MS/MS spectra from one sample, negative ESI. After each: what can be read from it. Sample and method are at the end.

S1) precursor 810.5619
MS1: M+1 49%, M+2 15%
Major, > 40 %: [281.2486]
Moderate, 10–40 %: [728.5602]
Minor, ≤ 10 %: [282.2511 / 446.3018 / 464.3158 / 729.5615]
Unknown. Retention time: 16.6 min. CE 30.

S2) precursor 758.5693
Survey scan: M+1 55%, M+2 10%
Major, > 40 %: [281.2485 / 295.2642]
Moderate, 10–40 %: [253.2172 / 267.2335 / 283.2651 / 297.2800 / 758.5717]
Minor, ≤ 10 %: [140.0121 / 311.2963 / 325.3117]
Fragments are those of a phosphatidylethanolamine. Mass fits PE 37:1, C42H82NO8P, as [M-H]-. Retention time: 16.6 min. CE 30.
Assigned peaks: 140.0121 C2H7NO4P- | 253.2172 C16H29O2- | 267.2335 C17H31O2- | 281.2485 C18H33O2- | 283.2651 C18H35O2- | 295.2642 C19H35O2- | 297.2800 C19H37O2- | 311.2963 C20H39O2- | 325.3117 C21H41O2- | 758.5717 C42H81NO8P- (precursor)

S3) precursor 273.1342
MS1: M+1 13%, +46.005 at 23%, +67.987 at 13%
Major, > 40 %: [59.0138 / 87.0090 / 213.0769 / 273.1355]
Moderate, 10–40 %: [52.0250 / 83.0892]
Ion formula C13H21O6-; adduct and structure open. Retention time: 16.6 min. CE 30.
Assigned peaks: 59.0138 C2H3O2- | 87.0090 C3H3O3- | 213.0769 C10H13O5- (loss of C3H8O) | 273.1355 C13H21O6- (precursor)

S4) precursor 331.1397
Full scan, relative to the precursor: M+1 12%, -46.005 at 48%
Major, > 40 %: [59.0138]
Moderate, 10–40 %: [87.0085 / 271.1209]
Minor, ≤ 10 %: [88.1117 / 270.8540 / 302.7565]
Ion formula C15H23O8-; adduct and structure open. Retention time: 16.6 min. CE 30.
Assigned peaks: 59.0138 C2H3O2- | 87.0085 C3H3O3-

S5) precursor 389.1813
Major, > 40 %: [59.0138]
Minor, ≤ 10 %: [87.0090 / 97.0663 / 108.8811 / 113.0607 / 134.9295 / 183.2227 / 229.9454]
Ion formula C18H29O9-; adduct and structure open. Retention time: 16.6 min. CE 30.
Assigned peaks: 59.0138 C2H3O2- | 87.0090 C3H3O3-

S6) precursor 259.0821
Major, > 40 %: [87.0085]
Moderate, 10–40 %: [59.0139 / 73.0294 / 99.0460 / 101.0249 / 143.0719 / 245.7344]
Ion formula C11H15O7-; adduct and structure open. Retention time: 16.6 min. CE 30.
Assigned peaks: 59.0139 C2H3O2- | 73.0294 C3H5O2- | 87.0085 C3H3O3- | 99.0460 C5H7O2- | 101.0249 C4H5O3- | 143.0719 C7H11O3-

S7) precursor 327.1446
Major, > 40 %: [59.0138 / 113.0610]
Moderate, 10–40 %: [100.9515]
Ion formula C16H23O7-; adduct and structure open. Retention time: 16.6 min. CE 30.
Assigned peaks: 59.0138 C2H3O2- | 113.0610 C6H9O2-

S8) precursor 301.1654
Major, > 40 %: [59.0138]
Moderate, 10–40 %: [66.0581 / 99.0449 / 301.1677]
Ion formula C15H25O6-; adduct and structure open. Retention time: 16.6 min. CE 30.
Assigned peaks: 59.0138 C2H3O2- | 99.0449 C5H7O2- | 301.1677 C15H25O6- (precursor)

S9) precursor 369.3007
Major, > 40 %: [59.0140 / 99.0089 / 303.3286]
Ion formula C22H41O4-; adduct and structure open. Retention time: 16.6 min. CE 30.
Assigned peaks: 59.0140 C2H3O2- | 99.0089 C4H3O3-
Ranked candidates for C22H42O4 [M-H]-: 4-octadecoxy-4-oxobutanoic acid, CCCCCCCCCCCCCCCCCCOC(=O)CCC(=O)O (0.26) | 4-(16-methylheptadecoxy)-4-oxobutanoic acid, CC(C)CCCCCCCCCCCCCCCOC(=O)CCC(=O)O (0.15) | 4-octadecan-9-yloxy-4-oxobutanoic acid, CCCCCCCCCC(CCCCCCCC)OC(=O)CCC(=O)O (0.09) | not listed (0.50)

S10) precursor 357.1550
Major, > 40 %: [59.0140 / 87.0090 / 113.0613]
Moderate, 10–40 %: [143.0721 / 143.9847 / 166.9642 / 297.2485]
Ion formula C17H25O8-; adduct and structure open. Retention time: 16.6 min. CE 30.
Assigned peaks: 59.0140 C2H3O2- | 87.0090 C3H3O3- | 113.0613 C6H9O2- | 143.0721 C7H11O3-

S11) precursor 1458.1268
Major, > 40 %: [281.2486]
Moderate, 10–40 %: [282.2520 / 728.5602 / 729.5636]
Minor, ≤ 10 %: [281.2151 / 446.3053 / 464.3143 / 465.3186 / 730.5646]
Ion formula C82H159N2O14P2-; adduct and structure open. Likely class: Glycerophospholipids. This ion alone may not settle the call. Retention time: 16.6 min. CE 30.
Assigned peaks: 281.2486 C18H33O2- | 464.3143 C23H47NO6P-

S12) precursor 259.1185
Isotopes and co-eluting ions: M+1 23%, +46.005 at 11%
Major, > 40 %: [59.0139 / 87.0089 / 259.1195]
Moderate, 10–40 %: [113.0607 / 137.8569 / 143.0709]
Ion C12H19O6-, likely [M-H]- of C12H20O6; structure open. Retention time: 16.7 min. CE 30.
Assigned peaks: 59.0139 C2H3O2- | 87.0089 C3H3O3- | 113.0607 C6H9O2- | 143.0709 C7H11O3- | 259.1195 C12H19O6- (precursor)
Ranked candidates for C12H20O6 [M-H]-: 8-[(2S,4S)-2,4-dihydroxy-3-oxooxolan-2-yl]octanoic acid, O=C(O)CCCCCCCC1(O)OCC(O)C1=O (0.09) | CC(=O)OCCCC(O)CC1CC(O)CC(=O)O1 (0.07) | not listed (0.84)

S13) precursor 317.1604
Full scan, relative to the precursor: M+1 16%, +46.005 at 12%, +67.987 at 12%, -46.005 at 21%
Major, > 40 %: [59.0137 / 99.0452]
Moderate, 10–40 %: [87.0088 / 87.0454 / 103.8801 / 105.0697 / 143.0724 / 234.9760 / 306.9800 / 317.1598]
Ion formula C15H25O7-; adduct and structure open. Retention time: 16.7 min. CE 30.
Assigned peaks: 59.0137 C2H3O2- | 87.0088 C3H3O3- | 87.0454 C4H7O2- | 99.0452 C5H7O2- | 317.1598 C15H25O7- (precursor)

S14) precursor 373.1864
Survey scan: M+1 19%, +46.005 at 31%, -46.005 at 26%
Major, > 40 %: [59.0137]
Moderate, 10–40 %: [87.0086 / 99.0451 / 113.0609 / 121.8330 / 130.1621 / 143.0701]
Ion formula C18H29O8-; adduct and structure open. Retention time: 16.7 min. CE 30.
Assigned peaks: 59.0137 C2H3O2- | 87.0086 C3H3O3- | 99.0451 C5H7O2- | 113.0609 C6H9O2-

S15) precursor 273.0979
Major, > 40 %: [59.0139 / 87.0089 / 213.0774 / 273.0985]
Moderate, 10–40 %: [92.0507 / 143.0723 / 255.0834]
Ion formula C12H17O7-; adduct and structure open. Retention time: 16.7 min. CE 30.
Assigned peaks: 59.0139 C2H3O2- | 87.0089 C3H3O3- | 143.0723 C7H11O3- | 213.0774 C10H13O5- (loss of C2H4O2) | 273.0985 C12H17O7- (precursor)

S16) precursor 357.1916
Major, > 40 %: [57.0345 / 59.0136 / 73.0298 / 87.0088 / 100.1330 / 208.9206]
Ion formula C18H29O7-; adduct and structure open. Retention time: 16.7 min. CE 30.
Assigned peaks: 57.0345 C3H5O- | 59.0136 C2H3O2- | 73.0298 C3H5O2- | 87.0088 C3H3O3-

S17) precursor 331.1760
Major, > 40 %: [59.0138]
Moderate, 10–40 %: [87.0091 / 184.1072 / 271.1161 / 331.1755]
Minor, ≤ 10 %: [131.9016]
Ion formula C16H27O7-; adduct and structure open. Retention time: 16.7 min. CE 30.
Assigned peaks: 59.0138 C2H3O2- | 87.0091 C3H3O3- | 331.1755 C16H27O7- (precursor)

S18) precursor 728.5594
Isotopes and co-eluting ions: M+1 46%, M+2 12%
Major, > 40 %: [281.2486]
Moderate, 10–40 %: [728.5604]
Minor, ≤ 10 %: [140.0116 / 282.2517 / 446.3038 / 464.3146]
Ion formula C41H79NO7P-; adduct and structure open. Likely class: Glycerophospholipids. Retention time: 16.7 min. CE 30.
Assigned peaks: 281.2486 C18H33O2- | 446.3038 C23H45NO5P- | 464.3146 C23H47NO6P- | 728.5604 C41H79NO7P- (precursor)

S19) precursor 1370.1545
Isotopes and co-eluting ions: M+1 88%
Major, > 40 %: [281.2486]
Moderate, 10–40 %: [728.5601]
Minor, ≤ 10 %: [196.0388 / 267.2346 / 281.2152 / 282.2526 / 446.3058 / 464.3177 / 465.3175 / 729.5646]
Unknown. Retention time: 16.7 min. CE 30.

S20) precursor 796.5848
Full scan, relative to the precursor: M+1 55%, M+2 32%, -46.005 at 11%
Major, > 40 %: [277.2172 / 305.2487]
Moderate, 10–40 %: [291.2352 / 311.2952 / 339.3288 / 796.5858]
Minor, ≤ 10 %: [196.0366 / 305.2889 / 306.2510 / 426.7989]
Level 3: PE 40:3 | C45H84NO8P | [M-H]-. Retention time: 16.7 min. CE 30.
Assigned peaks: 277.2172 C18H29O2- | 305.2487 C20H33O2- | 311.2952 C20H39O2- | 796.5858 C45H83NO8P- (precursor)

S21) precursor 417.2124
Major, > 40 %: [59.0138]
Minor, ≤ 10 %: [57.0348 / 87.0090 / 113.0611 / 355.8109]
Ion formula C20H33O9-; adduct and structure open. Retention time: 16.7 min. CE 30.
Assigned peaks: 57.0348 C3H5O- | 59.0138 C2H3O2- | 87.0090 C3H3O3- | 113.0611 C6H9O2-

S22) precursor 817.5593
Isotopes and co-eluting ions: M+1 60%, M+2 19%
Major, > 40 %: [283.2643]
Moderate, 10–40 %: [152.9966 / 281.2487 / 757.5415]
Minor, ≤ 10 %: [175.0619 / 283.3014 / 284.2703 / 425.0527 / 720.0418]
No annotation. Retention time: 16.7 min. CE 30.

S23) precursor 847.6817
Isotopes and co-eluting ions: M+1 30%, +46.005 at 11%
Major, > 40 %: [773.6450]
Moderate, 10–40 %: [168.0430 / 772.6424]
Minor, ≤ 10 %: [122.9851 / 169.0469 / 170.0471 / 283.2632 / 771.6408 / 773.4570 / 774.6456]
No annotation. Retention time: 16.7 min. CE 30.

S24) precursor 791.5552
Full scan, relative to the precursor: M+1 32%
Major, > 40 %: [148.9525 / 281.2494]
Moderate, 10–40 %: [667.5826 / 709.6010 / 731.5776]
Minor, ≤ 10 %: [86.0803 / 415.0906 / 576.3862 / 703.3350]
Unknown. Retention time: 16.7 min. CE 30.

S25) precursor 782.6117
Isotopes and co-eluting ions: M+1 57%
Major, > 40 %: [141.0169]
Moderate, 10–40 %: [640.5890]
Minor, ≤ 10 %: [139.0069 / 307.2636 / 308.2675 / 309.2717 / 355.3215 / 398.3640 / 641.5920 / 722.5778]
Unknown. Retention time: 16.7 min. CE 30.

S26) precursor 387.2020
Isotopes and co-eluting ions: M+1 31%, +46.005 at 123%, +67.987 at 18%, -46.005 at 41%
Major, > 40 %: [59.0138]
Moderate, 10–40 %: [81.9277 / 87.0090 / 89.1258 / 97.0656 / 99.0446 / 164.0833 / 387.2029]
Ion formula C19H31O8-; adduct and structure open. Retention time: 16.7 min. CE 30.
Assigned peaks: 59.0138 C2H3O2- | 87.0090 C3H3O3- | 97.0656 C6H9O- | 99.0446 C5H7O2- | 387.2029 C19H31O8- (precursor)

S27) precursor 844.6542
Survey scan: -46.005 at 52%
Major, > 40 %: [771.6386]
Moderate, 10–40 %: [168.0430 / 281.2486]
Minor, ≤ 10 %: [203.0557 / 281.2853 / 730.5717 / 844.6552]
No annotation. Retention time: 16.7 min. CE 30.

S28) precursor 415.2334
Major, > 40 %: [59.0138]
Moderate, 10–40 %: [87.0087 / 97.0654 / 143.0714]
Ion formula C21H35O8-; adduct and structure open. Retention time: 16.7 min. CE 30.
Assigned peaks: 59.0138 C2H3O2- | 87.0087 C3H3O3- | 97.0654 C6H9O- | 143.0714 C7H11O3-

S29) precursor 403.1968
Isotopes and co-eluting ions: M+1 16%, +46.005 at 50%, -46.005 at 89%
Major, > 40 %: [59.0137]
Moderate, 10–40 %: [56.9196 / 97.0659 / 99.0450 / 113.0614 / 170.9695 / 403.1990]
Ion formula C19H31O9-; adduct and structure open. Retention time: 16.7 min. CE 30.
Assigned peaks: 59.0137 C2H3O2- | 97.0659 C6H9O- | 99.0450 C5H7O2- | 113.0614 C6H9O2- | 403.1990 C19H31O9- (precursor)

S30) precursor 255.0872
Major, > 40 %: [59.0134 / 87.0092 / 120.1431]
Ion formula C12H15O6-; adduct and structure open. Retention time: 16.7 min. CE 30.
Assigned peaks: 59.0134 C2H3O2- | 87.0092 C3H3O3-

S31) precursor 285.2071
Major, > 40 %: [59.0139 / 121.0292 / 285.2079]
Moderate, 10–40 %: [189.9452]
Ion formula C16H29O4-; adduct and structure open. Retention time: 16.7 min. CE 30.
Assigned peaks: 59.0139 C2H3O2- | 121.0292 C7H5O2- | 285.2079 C16H29O4- (precursor)

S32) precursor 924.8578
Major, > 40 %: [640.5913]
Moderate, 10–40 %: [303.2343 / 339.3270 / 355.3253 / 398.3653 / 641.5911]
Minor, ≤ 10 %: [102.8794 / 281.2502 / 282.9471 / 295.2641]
No annotation. Retention time: 16.7 min. CE 30.

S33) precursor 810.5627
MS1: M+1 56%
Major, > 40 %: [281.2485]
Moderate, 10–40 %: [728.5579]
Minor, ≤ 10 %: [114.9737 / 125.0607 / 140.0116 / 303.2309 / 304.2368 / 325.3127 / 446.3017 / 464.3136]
No confident match or formula. Retention time: 16.7 min. CE 30.

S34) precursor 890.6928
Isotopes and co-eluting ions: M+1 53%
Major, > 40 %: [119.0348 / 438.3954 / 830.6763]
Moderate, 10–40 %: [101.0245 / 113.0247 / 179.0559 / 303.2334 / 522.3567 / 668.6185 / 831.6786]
Ion C49H96NO12-, likely [M+CH3COO]- of C47H93NO10; structure open. Retention time: 16.7 min. CE 30.
Assigned peaks: 101.0245 C4H5O3- | 113.0247 C5H5O3- | 119.0348 C4H7O4- | 179.0559 C6H11O6- | 303.2334 C20H31O2- | 438.3954 C27H52NO3- | 668.6185 C41H82NO5-

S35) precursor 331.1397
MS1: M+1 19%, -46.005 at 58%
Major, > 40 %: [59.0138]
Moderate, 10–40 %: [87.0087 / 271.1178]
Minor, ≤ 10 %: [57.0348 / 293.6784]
Ion formula C15H23O8-; adduct and structure open. Retention time: 16.7 min. CE 30.
Assigned peaks: 57.0348 C3H5O- | 59.0138 C2H3O2- | 87.0087 C3H3O3- | 271.1178 C13H19O6- (loss of C2H4O2)

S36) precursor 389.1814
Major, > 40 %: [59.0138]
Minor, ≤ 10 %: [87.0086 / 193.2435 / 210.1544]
Ion formula C18H29O9-; adduct and structure open. Retention time: 16.7 min. CE 30.
Assigned peaks: 59.0138 C2H3O2- | 87.0086 C3H3O3-

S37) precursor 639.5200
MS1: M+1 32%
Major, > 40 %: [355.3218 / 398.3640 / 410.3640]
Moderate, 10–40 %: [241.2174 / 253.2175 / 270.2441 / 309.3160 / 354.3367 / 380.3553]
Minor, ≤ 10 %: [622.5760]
Not annotated. Retention time: 16.7 min. CE 30.

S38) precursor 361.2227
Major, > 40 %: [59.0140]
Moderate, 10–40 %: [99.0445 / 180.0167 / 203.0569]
Ion formula C18H33O7-; adduct and structure open. Retention time: 16.7 min. CE 30.
Assigned peaks: 59.0140 C2H3O2- | 99.0445 C5H7O2- | 203.0569 C8H11O6-

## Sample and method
Organism or sample type: Caenorhabditis elegans
MS platform: Thermo Orbitrap ID-X Tribrid
Sample: method: negative mode lipidomics, C18; medium: NGM plates with OP50, 51 mM NaCl; genotype: osm-8(dr170) ptr-23(dr180) double mutant; time: day 1 adult; material: whole worms (day 1 adults); chromatography: Reversed phase; Thermo Accucore Vanquish C18+ UHPLC (100 x 2.1mm, 1.5um)
Study: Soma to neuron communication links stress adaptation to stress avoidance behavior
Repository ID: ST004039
